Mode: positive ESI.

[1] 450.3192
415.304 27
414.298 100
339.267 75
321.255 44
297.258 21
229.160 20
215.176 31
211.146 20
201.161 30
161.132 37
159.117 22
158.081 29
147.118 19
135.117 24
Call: Level 2: glycodeoxycholic acid | C26H43NO5 | [M+H]+ | C1CC2(C)C(CCC3C2CC(O)C2(C)C(C(C)CCC(=O)NCC(=O)O)CCC32)CC1O. Retention time: 7.4 min.
Peaks: 135.117 = C10H15+ | 158.081 = C7H12NO3+ from *C(C)CCC(=O)NCC(=O)O | 159.117 = C12H15+ | 161.132 = C12H17+ | 211.146 = C16H19+ | 297.258 = C22H33+ | 321.255 = C24H33+ | 339.267 = C24H35O+ | 414.298 = C26H40NO3+ (loss of 2 H2O)

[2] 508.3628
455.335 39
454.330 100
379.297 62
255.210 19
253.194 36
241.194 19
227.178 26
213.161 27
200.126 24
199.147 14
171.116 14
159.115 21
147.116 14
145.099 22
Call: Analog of Anhydroscymnol (CC(CCC1OCC1CO)C1CCC2C3C(O)CC4CC(O)CCC4(C)C3CC(O)C12C); mass difference +57.0215, +C2H3NO. (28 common, 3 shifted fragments) Ion C29H50NO6+, neutral C29H49NO6. The link is tentative. Retention time: 7.6 min.
Peaks: 145.099 = C11H13+ | 147.116 = C11H15+ | 159.115 = C12H15+ | 171.116 = C13H15+ | 199.147 = C15H19+ | 213.161 = C16H21+ | 227.178 = C17H23+ | 253.194 = C19H25+ | 255.210 = C19H27+ | 379.297 = C27H39O+ | 454.330 = C29H44NO3+ (loss of 3 H2O)

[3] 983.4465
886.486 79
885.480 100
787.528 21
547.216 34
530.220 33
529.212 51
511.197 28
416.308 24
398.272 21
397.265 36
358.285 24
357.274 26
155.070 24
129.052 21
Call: Not annotated. Retention time: 7.2 min.

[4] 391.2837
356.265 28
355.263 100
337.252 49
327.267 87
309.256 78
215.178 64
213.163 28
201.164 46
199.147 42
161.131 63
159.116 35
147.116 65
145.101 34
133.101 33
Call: 12-Ketolithocholic acid, C24H38O4, [M+H]+, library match (level 2). SMILES CC(CCC(=O)O)C1CCC2C3CCC4CC(O)CCC4(C)C3CC(=O)C12C. Retention time: 7.5 min.
Peaks: 133.101 = C10H13+ | 145.101 = C11H13+ | 147.116 = C11H15+ | 159.116 = C12H15+ | 161.131 = C12H17+ | 199.147 = C15H19+ | 201.164 = C15H21+ | 213.163 = C16H21+ | 215.178 = C16H23+ | 309.256 = C23H33+ (loss of CH6O4) | 327.267 = C23H35O+ (loss of CH2O2 + H2O) | 337.252 = C24H33O+ (loss of 3 H2O) | 355.263 = C24H35O2+ (loss of 2 H2O)

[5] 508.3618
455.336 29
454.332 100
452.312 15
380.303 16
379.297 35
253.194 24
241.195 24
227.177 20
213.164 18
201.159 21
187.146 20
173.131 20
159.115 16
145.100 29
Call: Ion C29H50NO6+, likely [M+H]+ of C29H49NO6; structure open. Retention time: 7.6 min.
Candidates for C29H49NO6 [M+H]+, with the chance of each: CC(CCCC(C)C1CCC2C3C(O)CC4CC(O)CCC4(C)C3CC(O)C12C)C(=O)NCC(=O)O (in silico): 0.16 | something else: 0.84
Peaks: 145.100 = C11H13+ | 159.115 = C12H15+ | 173.131 = C13H17+ | 187.146 = C14H19+ | 213.164 = C16H21+ | 227.177 = C17H23+ | 241.195 = C18H25+ | 253.194 = C19H25+ | 379.297 = C27H39O+ | 454.332 = C29H44NO3+ (loss of 3 H2O)

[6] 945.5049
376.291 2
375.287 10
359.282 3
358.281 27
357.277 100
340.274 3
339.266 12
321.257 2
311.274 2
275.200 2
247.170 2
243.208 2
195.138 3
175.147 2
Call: Ion formula C48H81O14S2+; adduct and structure open. Retention time: 7.1 min.
Candidates for C24H40O7S [2M+H]+, with the chance of each: Ursodeoxycholic acid 3-sulfate, CC(CCC(=O)O)C1CCC2C3C(O)CC4CC(OS(=O)(=O)O)CCC4(C)C3CCC12C: 0.13 | CC(CCC(=O)O)C1CCC2C3CCC4CC(OS(=O)(=O)O)CCC4(C)C3CC(O)C12C: 0.12 | deoxycholic acid 12-sulfate, CC(CCC(=O)O)C1CCC2C3CCC4CC(O)CCC4(C)C3CC(OS(=O)(=O)O)C12C: 0.06 | Chenodeoxycholic acid sulfate, CC(CCC(=O)O)C1CCC2C3C(OS(=O)(=O)O)CC4CC(O)CCC4(C)C3CCC12C: 0.04 | something else: 0.65
Peaks: 339.266 = C24H35O+ | 357.277 = C24H37O2+ | 375.287 = C24H39O3+

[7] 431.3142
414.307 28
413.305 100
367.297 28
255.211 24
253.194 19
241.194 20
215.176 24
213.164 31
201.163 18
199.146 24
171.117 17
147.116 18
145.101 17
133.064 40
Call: Ion formula C27H43O4+; adduct and structure open. Class: Steroids and steroid derivatives. Retention time: 7.5 min.
Peaks: 133.064 = C9H9O+ | 145.101 = C11H13+ | 147.116 = C11H15+ | 171.117 = C13H15+ | 199.146 = C15H19+ | 201.163 = C15H21+ | 213.164 = C16H21+ | 241.194 = C18H25+ | 253.194 = C19H25+ | 255.211 = C19H27+ | 367.297 = C26H39O+ (loss of CH2O2 + H2O) | 413.305 = C27H41O3+ (loss of H2O)

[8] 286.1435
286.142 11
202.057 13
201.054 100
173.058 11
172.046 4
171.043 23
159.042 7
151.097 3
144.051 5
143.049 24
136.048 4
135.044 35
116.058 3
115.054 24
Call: Piperine, C17H19NO3, [M+H]+, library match (level 2). SMILES O=C(C=CC=Cc1ccc2c(c1)OCO2)N1CCCCC1. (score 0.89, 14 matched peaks). Retention time: 7.6 min.
Peaks: 115.054 = C9H7+ | 135.044 = C8H7O2+ | 143.049 = C10H7O+ | 159.042 = C10H7O2+ | 171.043 = C11H7O2+ | 173.058 = C11H9O2+ from *C=CC=Cc1ccc2c(c1)OCO2 | 201.054 = C12H9O3+ from *C(=O)C=CC=Cc1ccc2c(c1)OCO2 | 286.142 = precursor

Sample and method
Listed for the study as a whole: Homo sapiens, Rattus norvegicus
Mass spectrometer: maXis
Preparation in this study: Stool extracts, C18 reversed-phase UHPLC, Bruker maXis Impact QTOF, positive polarity LC-MS/MS.
Material: stool
Method: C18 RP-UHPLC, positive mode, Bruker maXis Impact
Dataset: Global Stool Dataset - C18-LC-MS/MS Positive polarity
